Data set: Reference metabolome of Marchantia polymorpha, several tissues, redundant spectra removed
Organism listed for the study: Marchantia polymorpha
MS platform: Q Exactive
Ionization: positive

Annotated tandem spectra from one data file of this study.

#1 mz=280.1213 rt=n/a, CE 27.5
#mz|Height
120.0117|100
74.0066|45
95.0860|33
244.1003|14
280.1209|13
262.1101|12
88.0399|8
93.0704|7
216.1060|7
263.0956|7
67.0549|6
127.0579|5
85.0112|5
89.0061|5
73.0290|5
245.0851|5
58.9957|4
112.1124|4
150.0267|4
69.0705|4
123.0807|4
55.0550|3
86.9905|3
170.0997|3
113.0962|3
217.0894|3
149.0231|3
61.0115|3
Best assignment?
Ion C11H22NO5S+, likely [M+H]+ of C11H21NO5S; structure open. Likely class: Carboxylic acids and derivatives. (p = 0.97).
Chance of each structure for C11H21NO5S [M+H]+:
- CCCCCC(O)C(SCC(N)C(=O)O)C(=O)O (in silico): 0.15
- not listed: 0.85
Peak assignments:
- 280.1209: C11H22NO5S+ precursor
- 263.0956: C11H19O5S+
- 245.0851: C11H17O4S+
- 244.1003: C11H18NO3S+
- 216.1060: C10H18NO2S+
- 127.0579: C7H11S+
- 120.0117: C3H6NO2S+
- 112.1124: C7H14N+
- 95.0860: C7H11+
- 93.0704: C7H9+
- 89.0061: C3H5OS+
- 88.0399: C3H6NO2+
- 85.0112: C4H5S+
- 74.0066: C2H4NS+
- 73.0290: C3H5O2+
- 67.0549: C5H7+
- 58.9957: C2H3S+

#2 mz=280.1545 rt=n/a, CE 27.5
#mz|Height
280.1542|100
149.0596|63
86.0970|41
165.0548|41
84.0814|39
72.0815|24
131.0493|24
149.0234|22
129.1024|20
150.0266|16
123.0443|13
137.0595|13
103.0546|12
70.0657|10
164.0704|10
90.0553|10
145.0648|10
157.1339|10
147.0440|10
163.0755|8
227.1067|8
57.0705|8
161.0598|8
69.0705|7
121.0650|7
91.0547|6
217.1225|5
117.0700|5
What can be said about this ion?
Composition C15H22NO4+; not identified further. (p = 0.99).
Peak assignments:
- 280.1542: C15H22NO4+ precursor
- 227.1067: C15H15O2+
- 217.1225: C14H17O2+
- 165.0548: C9H9O3+
- 164.0704: C9H10NO2+
- 163.0755: C10H11O2+
- 161.0598: C10H9O2+
- 149.0596: C9H9O2+
- 149.0234: C8H5O3+
- 147.0440: C9H7O2+
- 145.0648: C10H9O+
- 137.0595: C8H9O2+
- 131.0493: C9H7O+
- 123.0443: C7H7O2+
- 121.0650: C8H9O+
- 117.0700: C9H9+
- 103.0546: C8H7+
- 91.0547: C7H7+
- 90.0553: C3H8NO2+
- 86.0970: C5H12N+
- 84.0814: C5H10N+
- 72.0815: C4H10N+
- 70.0657: C4H8N+
- 69.0705: C5H9+
- 57.0705: C4H9+

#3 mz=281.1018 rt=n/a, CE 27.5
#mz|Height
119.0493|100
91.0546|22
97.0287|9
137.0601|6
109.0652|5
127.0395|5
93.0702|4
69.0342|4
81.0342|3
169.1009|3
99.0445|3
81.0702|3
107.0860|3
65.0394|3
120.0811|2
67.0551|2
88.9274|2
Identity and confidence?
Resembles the [M+H-H2O]+ spectrum of Phomopsolid B (CC=C(C)C(=O)OC1C=CC(=O)OC1C=CC(O)C(C)O, m/z 279.1227); the precursor differs by +O -CH2. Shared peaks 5, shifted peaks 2. That gives C14H17O6+. The formula is firmer than the structure.
Peak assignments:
- 137.0601: C8H9O2+
- 119.0493: C8H7O+
- 109.0652: C7H9O+
- 97.0287: C5H5O2+
- 93.0702: C7H9+
- 91.0546: C7H7+
- 81.0702: C6H9+
- 81.0342: C5H5O+

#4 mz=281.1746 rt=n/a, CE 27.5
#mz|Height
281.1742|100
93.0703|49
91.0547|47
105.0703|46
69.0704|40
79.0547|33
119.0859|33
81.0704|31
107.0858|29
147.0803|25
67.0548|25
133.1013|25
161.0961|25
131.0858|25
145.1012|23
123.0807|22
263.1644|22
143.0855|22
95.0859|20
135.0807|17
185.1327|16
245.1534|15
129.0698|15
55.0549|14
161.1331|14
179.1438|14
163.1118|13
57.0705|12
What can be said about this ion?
Composition C16H25O4+; not identified further. (p = 1.00).
Peak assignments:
- 281.1742: C16H25O4+ precursor
- 263.1644: C16H23O3+
- 245.1534: C16H21O2+
- 185.1327: C14H17+
- 179.1438: C12H19O+
- 163.1118: C11H15O+
- 161.1331: C12H17+
- 161.0961: C11H13O+
- 147.0803: C10H11O+
- 145.1012: C11H13+
- 143.0855: C11H11+
- 135.0807: C9H11O+
- 133.1013: C10H13+
- 131.0858: C10H11+
- 129.0698: C10H9+
- 123.0807: C8H11O+
- 119.0859: C9H11+
- 107.0858: C8H11+
- 105.0703: C8H9+
- 95.0859: C7H11+
- 93.0703: C7H9+
- 91.0547: C7H7+
- 81.0704: C6H9+
- 79.0547: C6H7+
- 69.0704: C5H9+
- 67.0548: C5H7+
- 57.0705: C4H9+
- 55.0549: C4H7+

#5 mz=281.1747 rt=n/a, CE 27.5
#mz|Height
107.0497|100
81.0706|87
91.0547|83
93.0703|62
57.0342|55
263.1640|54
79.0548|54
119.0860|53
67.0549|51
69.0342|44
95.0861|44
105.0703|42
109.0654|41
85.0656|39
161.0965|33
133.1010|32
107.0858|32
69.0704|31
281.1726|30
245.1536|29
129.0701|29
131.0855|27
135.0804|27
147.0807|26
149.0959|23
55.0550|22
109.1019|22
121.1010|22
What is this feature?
Composition C16H25O4+; not identified further. (p = 1.00).
Peak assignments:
- 281.1726: C16H25O4+ precursor
- 263.1640: C16H23O3+
- 245.1536: C16H21O2+
- 161.0965: C11H13O+
- 149.0959: C10H13O+
- 147.0807: C10H11O+
- 135.0804: C9H11O+
- 133.1010: C10H13+
- 131.0855: C10H11+
- 129.0701: C10H9+
- 121.1010: C9H13+
- 119.0860: C9H11+
- 109.1019: C8H13+
- 109.0654: C7H9O+
- 107.0858: C8H11+
- 107.0497: C7H7O+
- 105.0703: C8H9+
- 95.0861: C7H11+
- 93.0703: C7H9+
- 91.0547: C7H7+
- 85.0656: C5H9O+
- 81.0706: C6H9+
- 79.0548: C6H7+
- 69.0704: C5H9+
- 69.0342: C4H5O+
- 67.0549: C5H7+
- 57.0342: C3H5O+
- 55.0550: C4H7+

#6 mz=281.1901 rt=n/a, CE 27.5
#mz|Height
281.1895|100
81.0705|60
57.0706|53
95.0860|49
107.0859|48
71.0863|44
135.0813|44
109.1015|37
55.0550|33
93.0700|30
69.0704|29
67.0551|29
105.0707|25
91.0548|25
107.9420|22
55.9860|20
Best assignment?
Composition C20H25O+; not identified further. (p = 0.98).
Peak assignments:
- 281.1895: C20H25O+ precursor
- 135.0813: C9H11O+
- 109.1015: C8H13+
- 107.0859: C8H11+
- 105.0707: C8H9+
- 95.0860: C7H11+
- 93.0700: C7H9+
- 91.0548: C7H7+
- 81.0705: C6H9+
- 71.0863: C5H11+
- 69.0704: C5H9+
- 67.0551: C5H7+
- 57.0706: C4H9+
- 55.0550: C4H7+

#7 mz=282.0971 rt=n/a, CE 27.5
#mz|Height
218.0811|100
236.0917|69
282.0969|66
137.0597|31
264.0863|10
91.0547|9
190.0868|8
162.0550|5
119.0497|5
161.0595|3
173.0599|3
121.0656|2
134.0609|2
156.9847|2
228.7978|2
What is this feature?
Ion C13H16NO6+, likely [M+H]+ of C13H15NO6; structure open. (p = 0.94).
Chance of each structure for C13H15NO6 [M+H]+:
- O=C(O)CCC(=NCCc1ccc(O)c(O)c1)C(=O)O (in silico): 0.09
- O=C(O)C(Cc1ccc(O)c(O)c1)N1CC(O)CC1=O: 0.08
- O=C(CCC(=O)C(=O)O)NCCc1ccc(O)c(O)c1 (in silico): 0.04
- C=CC1=C(C=CO)C(=O)N(C(CCC(=O)O)C(=O)O)C1: 0.03
- not listed: 0.76
Peak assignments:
- 282.0969: C13H16NO6+ precursor
- 236.0917: C12H14NO4+
- 218.0811: C12H12NO3+
- 190.0868: C11H12NO2+
- 162.0550: C9H8NO2+
- 137.0597: C8H9O2+
- 119.0497: C8H7O+
- 91.0547: C7H7+

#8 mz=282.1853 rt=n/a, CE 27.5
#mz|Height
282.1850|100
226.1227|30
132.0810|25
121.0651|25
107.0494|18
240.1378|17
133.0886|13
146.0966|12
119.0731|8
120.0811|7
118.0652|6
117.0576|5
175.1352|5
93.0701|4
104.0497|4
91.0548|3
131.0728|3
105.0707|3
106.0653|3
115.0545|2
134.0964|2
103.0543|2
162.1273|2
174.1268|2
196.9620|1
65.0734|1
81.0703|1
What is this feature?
Composition C19H24NO+; not identified further. (p = 0.97).
Peak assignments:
- 282.1850: C19H24NO+ precursor
- 226.1227: C15H16NO+
- 175.1352: C12H17N+•
- 162.1273: C11H16N+
- 146.0966: C10H12N+
- 134.0964: C9H12N+
- 132.0810: C9H10N+
- 121.0651: C8H9O+
- 120.0811: C8H10N+
- 119.0731: C8H9N+•
- 118.0652: C8H8N+
- 117.0576: C8H7N+•
- 115.0545: C9H7+
- 107.0494: C7H7O+
- 106.0653: C7H8N+
- 105.0707: C8H9+
- 104.0497: C7H6N+
- 103.0543: C8H7+
- 93.0701: C7H9+
- 91.0548: C7H7+
- 81.0703: C6H9+

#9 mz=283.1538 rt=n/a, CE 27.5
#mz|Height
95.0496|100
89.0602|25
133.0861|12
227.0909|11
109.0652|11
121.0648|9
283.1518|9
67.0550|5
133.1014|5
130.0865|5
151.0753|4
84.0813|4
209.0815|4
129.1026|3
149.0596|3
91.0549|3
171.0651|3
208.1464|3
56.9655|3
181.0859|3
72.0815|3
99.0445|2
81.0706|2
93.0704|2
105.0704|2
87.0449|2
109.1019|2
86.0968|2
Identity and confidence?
Ion C15H23O5+, likely [M+H]+ of C15H22O5; structure open. (p = 0.92).
Chance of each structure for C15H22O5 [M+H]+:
- Oxyhumulinic acid, CC(C)=CCC1(O)C(O)=C(C(=O)CC(C)C)C(=O)C1O: 0.16
- not listed: 0.84
Peak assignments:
- 283.1518: C15H23O5+ precursor
- 151.0753: C9H11O2+
- 133.1014: C10H13+
- 133.0861: C6H13O3+
- 121.0648: C8H9O+
- 109.0652: C7H9O+
- 95.0496: C6H7O+
- 89.0602: C4H9O2+
- 67.0550: C5H7+

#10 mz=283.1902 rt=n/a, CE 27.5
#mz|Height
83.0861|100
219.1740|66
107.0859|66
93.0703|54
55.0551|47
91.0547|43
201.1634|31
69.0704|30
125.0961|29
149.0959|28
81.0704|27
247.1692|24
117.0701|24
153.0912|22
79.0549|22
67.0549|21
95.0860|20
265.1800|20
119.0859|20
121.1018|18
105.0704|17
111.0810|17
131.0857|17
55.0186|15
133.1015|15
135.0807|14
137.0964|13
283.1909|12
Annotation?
Composition C16H27O4+; not identified further. (p = 0.99).
Peak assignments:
- 283.1909: C16H27O4+ precursor
- 265.1800: C16H25O3+
- 247.1692: C16H23O2+
- 219.1740: C15H23O+
- 201.1634: C15H21+
- 153.0912: C9H13O2+
- 149.0959: C10H13O+
- 137.0964: C9H13O+
- 135.0807: C9H11O+
- 133.1015: C10H13+
- 131.0857: C10H11+
- 125.0961: C8H13O+
- 121.1018: C9H13+
- 119.0859: C9H11+
- 117.0701: C9H9+
- 111.0810: C7H11O+
- 107.0859: C8H11+
- 105.0704: C8H9+
- 95.0860: C7H11+
- 93.0703: C7H9+
- 91.0547: C7H7+
- 83.0861: C6H11+
- 81.0704: C6H9+
- 79.0549: C6H7+
- 69.0704: C5H9+
- 67.0549: C5H7+
- 55.0551: C4H7+
- 55.0186: C3H3O+

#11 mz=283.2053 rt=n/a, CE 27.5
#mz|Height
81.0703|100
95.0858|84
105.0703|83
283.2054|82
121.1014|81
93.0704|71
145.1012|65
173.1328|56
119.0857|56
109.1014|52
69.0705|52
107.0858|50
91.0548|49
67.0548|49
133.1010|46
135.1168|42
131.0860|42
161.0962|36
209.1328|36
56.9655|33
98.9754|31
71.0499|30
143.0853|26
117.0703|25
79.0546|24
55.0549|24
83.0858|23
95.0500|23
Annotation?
Composition C20H27O+; not identified further. (p = 1.00).
Chance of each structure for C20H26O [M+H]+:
- 3,4-didehydroretinal, CC(C=CC=C(C)C=CC1=C(C)C=CCC1(C)C)=CC=O: 0.20
- CC(C=CC=C(C)C1=CC2=C(C)CCCC2(C)C1)=CC=O: 0.04
- not listed: 0.76
Peak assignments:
- 283.2054: C20H27O+ precursor
- 209.1328: C16H17+
- 173.1328: C13H17+
- 161.0962: C11H13O+
- 145.1012: C11H13+
- 143.0853: C11H11+
- 135.1168: C10H15+
- 133.1010: C10H13+
- 131.0860: C10H11+
- 121.1014: C9H13+
- 119.0857: C9H11+
- 117.0703: C9H9+
- 109.1014: C8H13+
- 107.0858: C8H11+
- 105.0703: C8H9+
- 95.0858: C7H11+
- 95.0500: C6H7O+
- 93.0704: C7H9+
- 91.0548: C7H7+
- 83.0858: C6H11+
- 81.0703: C6H9+
- 79.0546: C6H7+
- 71.0499: C4H7O+
- 69.0705: C5H9+
- 67.0548: C5H7+
- 55.0549: C4H7+

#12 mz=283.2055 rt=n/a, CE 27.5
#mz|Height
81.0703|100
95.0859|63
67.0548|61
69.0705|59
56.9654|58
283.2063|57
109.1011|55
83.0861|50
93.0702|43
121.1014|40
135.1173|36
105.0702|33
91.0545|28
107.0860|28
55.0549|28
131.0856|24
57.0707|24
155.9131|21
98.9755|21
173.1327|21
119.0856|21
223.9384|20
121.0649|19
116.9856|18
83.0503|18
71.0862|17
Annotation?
Composition C20H27O+; not identified further. (p = 1.00).
Peak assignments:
- 283.2063: C20H27O+ precursor
- 173.1327: C13H17+
- 135.1173: C10H15+
- 131.0856: C10H11+
- 121.1014: C9H13+
- 121.0649: C8H9O+
- 119.0856: C9H11+
- 109.1011: C8H13+
- 107.0860: C8H11+
- 105.0702: C8H9+
- 95.0859: C7H11+
- 93.0702: C7H9+
- 91.0545: C7H7+
- 83.0861: C6H11+
- 83.0503: C5H7O+
- 81.0703: C6H9+
- 71.0862: C5H11+
- 69.0705: C5H9+
- 67.0548: C5H7+
- 57.0707: C4H9+
- 55.0549: C4H7+

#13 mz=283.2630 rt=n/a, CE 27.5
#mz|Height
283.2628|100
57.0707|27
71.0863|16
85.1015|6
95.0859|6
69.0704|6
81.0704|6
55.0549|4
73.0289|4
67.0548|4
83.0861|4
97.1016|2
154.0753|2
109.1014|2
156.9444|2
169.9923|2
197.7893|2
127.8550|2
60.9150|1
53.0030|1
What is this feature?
Composition C18H35O2+; not identified further. (p = 1.00).
Chance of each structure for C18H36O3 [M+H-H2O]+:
- 2-Hydroxyethyl palmitate, CCCCCCCCCCCCCCCC(=O)OCCO: 0.28
- not listed: 0.72
Peak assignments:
- 283.2628: C18H35O2+ precursor
- 109.1014: C8H13+
- 97.1016: C7H13+
- 95.0859: C7H11+
- 85.1015: C6H13+
- 83.0861: C6H11+
- 81.0704: C6H9+
- 73.0289: C3H5O2+
- 71.0863: C5H11+
- 69.0704: C5H9+
- 67.0548: C5H7+
- 57.0707: C4H9+
- 55.0549: C4H7+
- 53.0030: C3HO+

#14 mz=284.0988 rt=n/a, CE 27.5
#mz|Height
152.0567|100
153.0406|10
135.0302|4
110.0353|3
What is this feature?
Ion C10H14N5O5+, likely [M+H]+ of C10H13N5O5; structure open. Likely class: Purine nucleosides. (p = 1.00).
Chance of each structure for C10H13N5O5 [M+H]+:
- Guanosine, Nc1nc2c(ncn2C2OC(CO)C(O)C2O)c(=O)[nH]1: 0.43
- not listed: 0.57
Peak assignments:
- 153.0406: C5H5N4O2+
- 152.0567: C5H6N5O+
- 135.0302: C5H3N4O+

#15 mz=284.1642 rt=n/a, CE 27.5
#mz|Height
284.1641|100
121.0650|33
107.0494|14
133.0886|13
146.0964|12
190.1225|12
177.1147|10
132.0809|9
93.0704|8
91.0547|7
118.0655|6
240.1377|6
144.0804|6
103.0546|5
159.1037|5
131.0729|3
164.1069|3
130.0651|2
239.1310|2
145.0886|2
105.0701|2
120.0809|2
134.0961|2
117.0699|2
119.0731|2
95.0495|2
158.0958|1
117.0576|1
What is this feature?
Ion C18H22NO2+, likely [M+H]+ of C18H21NO2; structure open. (p = 0.96).
Peak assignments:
- 284.1641: C18H22NO2+ precursor
- 190.1225: C12H16NO+
- 164.1069: C10H14NO+
- 159.1037: C11H13N+•
- 146.0964: C10H12N+
- 144.0804: C10H10N+
- 134.0961: C9H12N+
- 132.0809: C9H10N+
- 130.0651: C9H8N+
- 121.0650: C8H9O+
- 120.0809: C8H10N+
- 118.0655: C8H8N+
- 117.0699: C9H9+
- 107.0494: C7H7O+
- 105.0701: C8H9+
- 103.0546: C8H7+
- 95.0495: C6H7O+
- 93.0704: C7H9+
- 91.0547: C7H7+

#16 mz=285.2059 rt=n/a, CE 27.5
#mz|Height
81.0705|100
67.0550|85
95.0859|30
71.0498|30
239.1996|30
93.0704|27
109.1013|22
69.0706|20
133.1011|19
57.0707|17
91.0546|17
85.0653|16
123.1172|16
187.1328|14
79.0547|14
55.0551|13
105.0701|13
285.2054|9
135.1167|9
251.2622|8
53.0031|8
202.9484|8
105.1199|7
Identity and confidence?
Composition C16H29O4+; not identified further. (p = 1.00).
Peak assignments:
- 285.2054: C16H29O4+ precursor
- 187.1328: C10H19O3+
- 135.1167: C10H15+
- 133.1011: C10H13+
- 123.1172: C9H15+
- 109.1013: C8H13+
- 105.0701: C8H9+
- 95.0859: C7H11+
- 93.0704: C7H9+
- 91.0546: C7H7+
- 85.0653: C5H9O+
- 81.0705: C6H9+
- 79.0547: C6H7+
- 71.0498: C4H7O+
- 69.0706: C5H9+
- 67.0550: C5H7+
- 57.0707: C4H9+
- 55.0551: C4H7+
- 53.0031: C3HO+

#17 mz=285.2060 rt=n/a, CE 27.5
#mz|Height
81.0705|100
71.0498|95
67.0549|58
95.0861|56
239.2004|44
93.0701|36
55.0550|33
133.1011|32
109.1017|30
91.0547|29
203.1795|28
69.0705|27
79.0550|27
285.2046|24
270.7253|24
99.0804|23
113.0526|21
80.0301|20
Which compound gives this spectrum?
Composition C16H29O4+; not identified further. (p = 1.00).
Peak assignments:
- 285.2046: C16H29O4+ precursor
- 239.2004: C15H27O2+
- 203.1795: C15H23+
- 133.1011: C10H13+
- 109.1017: C8H13+
- 99.0804: C6H11O+
- 95.0861: C7H11+
- 93.0701: C7H9+
- 91.0547: C7H7+
- 81.0705: C6H9+
- 79.0550: C6H7+
- 71.0498: C4H7O+
- 69.0705: C5H9+
- 67.0549: C5H7+
- 55.0550: C4H7+

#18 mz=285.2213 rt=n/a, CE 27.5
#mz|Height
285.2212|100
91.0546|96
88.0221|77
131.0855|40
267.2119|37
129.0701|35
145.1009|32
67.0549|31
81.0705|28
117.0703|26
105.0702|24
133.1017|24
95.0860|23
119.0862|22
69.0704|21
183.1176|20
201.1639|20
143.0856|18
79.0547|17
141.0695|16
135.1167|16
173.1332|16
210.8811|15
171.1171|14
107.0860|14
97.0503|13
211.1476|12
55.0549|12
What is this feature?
Composition C20H29O+; not identified further. (p = 1.00).
Peak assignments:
- 285.2212: C20H29O+ precursor
- 267.2119: C20H27+
- 201.1639: C15H21+
- 183.1176: C14H15+
- 173.1332: C13H17+
- 171.1171: C13H15+
- 145.1009: C11H13+
- 143.0856: C11H11+
- 141.0695: C11H9+
- 135.1167: C10H15+
- 133.1017: C10H13+
- 131.0855: C10H11+
- 129.0701: C10H9+
- 119.0862: C9H11+
- 117.0703: C9H9+
- 107.0860: C8H11+
- 105.0702: C8H9+
- 95.0860: C7H11+
- 91.0546: C7H7+
- 81.0705: C6H9+
- 79.0547: C6H7+
- 69.0704: C5H9+
- 67.0549: C5H7+
- 55.0549: C4H7+

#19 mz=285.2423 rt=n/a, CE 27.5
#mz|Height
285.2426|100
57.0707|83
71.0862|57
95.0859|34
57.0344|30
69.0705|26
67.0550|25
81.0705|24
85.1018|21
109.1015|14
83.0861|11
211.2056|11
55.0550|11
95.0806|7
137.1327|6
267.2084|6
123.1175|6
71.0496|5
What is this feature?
[M+H-H2O]+ of MG 14:0, C17H34O4; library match, given at the level the spectrum supports. Branching and the place of the chain on the backbone are not determined.
Peak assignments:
- 285.2426: C17H33O3+ precursor
- 211.2056: C14H27O+
- 137.1327: C10H17+
- 123.1175: C9H15+
- 109.1015: C8H13+
- 95.0859: C7H11+
- 85.1018: C6H13+
- 83.0861: C6H11+
- 81.0705: C6H9+
- 71.0862: C5H11+
- 69.0705: C5H9+
- 67.0550: C5H7+
- 57.0707: C4H9+
- 57.0344: C3H5O+
- 55.0550: C4H7+

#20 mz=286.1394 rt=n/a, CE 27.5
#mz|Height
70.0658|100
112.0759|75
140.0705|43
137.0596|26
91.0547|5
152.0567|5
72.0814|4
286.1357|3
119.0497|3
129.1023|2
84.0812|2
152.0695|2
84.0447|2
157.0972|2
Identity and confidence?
Ion C12H20N3O5+, likely [M+H]+ of C12H19N3O5; structure open. Likely class: Carboxylic acids and derivatives. (p = 0.96).
Chance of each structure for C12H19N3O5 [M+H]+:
- CC(=O)N1CCCC1C(=O)NC(CCC(N)=O)C(=O)O (in silico): 0.15
- not listed: 0.85
Peak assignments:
- 152.0567: C4H10NO5+
- 140.0705: C7H10NO2+
- 137.0596: C8H9O2+
- 112.0759: C6H10NO+
- 91.0547: C7H7+
- 70.0658: C4H8N+
